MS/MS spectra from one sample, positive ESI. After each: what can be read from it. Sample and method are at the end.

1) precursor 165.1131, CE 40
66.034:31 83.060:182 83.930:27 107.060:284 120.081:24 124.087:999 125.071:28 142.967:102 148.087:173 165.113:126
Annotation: The ion is C8H13N4+. RT 14.4 min.
Peaks: 165.113 = C8H13N4+ (precursor) | 148.087 = C8H10N3+ (NH3 lost) | 124.087 = C6H10N3+ (C2H3N lost) | 107.060 = C6H7N2+ (C2H6N2 lost) | 83.060 = C4H7N2+ (C4H6N2 lost)

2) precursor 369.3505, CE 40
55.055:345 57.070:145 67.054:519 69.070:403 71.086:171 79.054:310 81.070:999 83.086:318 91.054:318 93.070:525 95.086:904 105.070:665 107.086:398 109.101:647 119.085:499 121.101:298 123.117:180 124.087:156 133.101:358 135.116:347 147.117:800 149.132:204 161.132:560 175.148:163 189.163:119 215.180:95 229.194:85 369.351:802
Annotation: The ion is C27H45+. Class: Steroids and steroid derivatives. RT 14.3 min.
Peaks: 369.351 = C27H45+ (precursor) | 229.194 = C17H25+ | 215.180 = C16H23+ | 189.163 = C14H21+ | 175.148 = C13H19+ | 161.132 = C12H17+ | 149.132 = C11H17+ | 147.117 = C11H15+ | 135.116 = C10H15+ | 133.101 = C10H13+ | 123.117 = C9H15+ | 121.101 = C9H13+ | 119.085 = C9H11+ | 109.101 = C8H13+ | 107.086 = C8H11+ | 105.070 = C8H9+ | 95.086 = C7H11+ | 93.070 = C7H9+ | 91.054 = C7H7+ | 83.086 = C6H11+ | 81.070 = C6H9+ | 79.054 = C6H7+ | 71.086 = C5H11+ | 69.070 = C5H9+ | 67.054 = C5H7+ | 57.070 = C4H9+ | 55.055 = C4H7+

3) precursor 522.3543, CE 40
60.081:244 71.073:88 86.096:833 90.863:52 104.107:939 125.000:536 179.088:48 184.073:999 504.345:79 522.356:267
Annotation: Level 3: LPC 18:1 | C26H52NO7P | [M+H]+. RT 14.1 min.
Peaks: 522.356 = C26H53NO7P+ (precursor) | 504.345 = C26H51NO6P+ (H2O lost) | 184.073 = C5H15NO4P+ | 125.000 = C2H6O4P+ | 104.107 = C5H14NO+ | 86.096 = C5H12N+ | 60.081 = C3H10N+

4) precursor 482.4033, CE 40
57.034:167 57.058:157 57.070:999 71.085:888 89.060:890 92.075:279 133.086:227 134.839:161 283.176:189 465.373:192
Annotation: C25H56NO7+; most likely C25H52O7 as [M+NH4]+. No structure assigned. Class: Organooxygen compounds. RT 14.4 min.
Candidates for C25H52O7 [M+NH4]+, with the chance of each: CCCCCCCCCCCCCOCCOCCOCCOCCOCCOCCO, p=0.30 | other, p=0.70
Peaks: 283.176 = C12H27O7+ | 71.085 = C5H11+ | 57.070 = C4H9+ | 57.034 = C3H5O+

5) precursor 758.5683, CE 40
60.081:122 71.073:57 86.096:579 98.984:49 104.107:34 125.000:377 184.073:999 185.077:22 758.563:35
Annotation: Lipid: PC 34:2 (C42H80NO8P, [M+H]+). Only the total of carbons and double bonds is known. RT 14.3 min.
Peaks: 758.563 = C42H81NO8P+ (precursor) | 184.073 = C5H15NO4P+ | 125.000 = C2H6O4P+ | 98.984 = H4O4P+ | 86.096 = C5H12N+ | 60.081 = C3H10N+

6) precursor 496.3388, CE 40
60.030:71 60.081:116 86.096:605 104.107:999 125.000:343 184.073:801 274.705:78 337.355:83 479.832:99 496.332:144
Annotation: lysophosphatidylcholine; LPC 16:0; C24H50NO7P; [M+H]+. RT 14.4 min.
Peaks: 184.073 = C5H15NO4P+ | 125.000 = C2H6O4P+ | 104.107 = C5H14NO+ | 86.096 = C5H12N+ | 60.081 = C3H10N+

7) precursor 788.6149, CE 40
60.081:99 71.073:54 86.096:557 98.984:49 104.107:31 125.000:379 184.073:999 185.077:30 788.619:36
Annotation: phosphatidylcholine; PC 36:1; C44H86NO8P; [M+H]+. RT 14.4 min.
Peaks: 788.619 = C44H87NO8P+ (precursor) | 184.073 = C5H15NO4P+ | 125.000 = C2H6O4P+ | 98.984 = H4O4P+ | 86.096 = C5H12N+ | 60.081 = C3H10N+

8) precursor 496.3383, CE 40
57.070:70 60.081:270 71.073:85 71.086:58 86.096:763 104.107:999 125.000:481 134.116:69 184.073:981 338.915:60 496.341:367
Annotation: LPC 16:0, C24H50NO7P, [M+H]+; lysophosphatidylcholine by its class-specific fragments. RT 14.1 min.
Peaks: 496.341 = C24H51NO7P+ (precursor) | 184.073 = C5H15NO4P+ | 125.000 = C2H6O4P+ | 104.107 = C5H14NO+ | 86.096 = C5H12N+ | 71.086 = C5H11+ | 60.081 = C3H10N+ | 57.070 = C4H9+

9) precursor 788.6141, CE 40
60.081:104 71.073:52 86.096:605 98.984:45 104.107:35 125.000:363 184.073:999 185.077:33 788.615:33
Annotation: Fragments are those of a phosphatidylcholine. Mass fits PC 36:1, C44H86NO8P, as [M+H]+. RT 14.2 min.
Peaks: 788.615 = C44H87NO8P+ (precursor) | 184.073 = C5H15NO4P+ | 125.000 = C2H6O4P+ | 98.984 = H4O4P+ | 86.096 = C5H12N+ | 60.081 = C3H10N+

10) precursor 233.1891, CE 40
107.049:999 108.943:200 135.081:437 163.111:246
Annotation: The ion is C16H25O+. RT 14.1 min.
Candidates for C16H24O [M+H]+, with the chance of each: 1-ethoxy-4-oct-7-enylbenzene, C=CCCCCCCc1ccc(OCC)cc1, p=0.13 | 4-[(E)-dec-4-enyl]phenol, CCCCCC=CCCCc1ccc(O)cc1, p=0.08 | 1-cyclopropyl-4-heptoxybenzene, CCCCCCCOc1ccc(C2CC2)cc1, p=0.05 | other, p=0.74
Peaks: 163.111 = C11H15O+ (C5H10 lost) | 135.081 = C9H11O+ (C7H14 lost) | 107.049 = C7H7O+

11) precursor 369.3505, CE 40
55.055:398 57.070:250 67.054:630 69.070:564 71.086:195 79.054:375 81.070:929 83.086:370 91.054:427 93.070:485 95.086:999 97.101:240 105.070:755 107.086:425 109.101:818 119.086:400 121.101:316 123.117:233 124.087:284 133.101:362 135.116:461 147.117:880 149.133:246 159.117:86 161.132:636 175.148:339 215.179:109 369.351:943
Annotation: The ion is C27H45+. Class: Steroids and steroid derivatives. RT 14.1 min.
Peaks: 369.351 = C27H45+ (precursor) | 215.179 = C16H23+ | 175.148 = C13H19+ | 161.132 = C12H17+ | 159.117 = C12H15+ | 149.133 = C11H17+ | 147.117 = C11H15+ | 135.116 = C10H15+ | 133.101 = C10H13+ | 123.117 = C9H15+ | 121.101 = C9H13+ | 119.086 = C9H11+ | 109.101 = C8H13+ | 107.086 = C8H11+ | 105.070 = C8H9+ | 97.101 = C7H13+ | 95.086 = C7H11+ | 93.070 = C7H9+ | 91.054 = C7H7+ | 83.086 = C6H11+ | 81.070 = C6H9+ | 79.054 = C6H7+ | 71.086 = C5H11+ | 69.070 = C5H9+ | 67.054 = C5H7+ | 57.070 = C4H9+ | 55.055 = C4H7+

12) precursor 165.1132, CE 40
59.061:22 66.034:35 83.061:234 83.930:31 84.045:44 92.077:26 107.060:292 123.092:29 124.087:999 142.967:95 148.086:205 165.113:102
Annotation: The ion is C8H13N4+. RT 14.2 min.
Peaks: 165.113 = C8H13N4+ (precursor) | 148.086 = C8H10N3+ (NH3 lost) | 124.087 = C6H10N3+ (C2H3N lost) | 107.060 = C6H7N2+ (C2H6N2 lost) | 83.061 = C4H7N2+ (C4H6N2 lost)

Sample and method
Organism or sample type: Canis lupus familiaris
Acquired on: Thermo Q Exactive Orbitrap
Material: serum
This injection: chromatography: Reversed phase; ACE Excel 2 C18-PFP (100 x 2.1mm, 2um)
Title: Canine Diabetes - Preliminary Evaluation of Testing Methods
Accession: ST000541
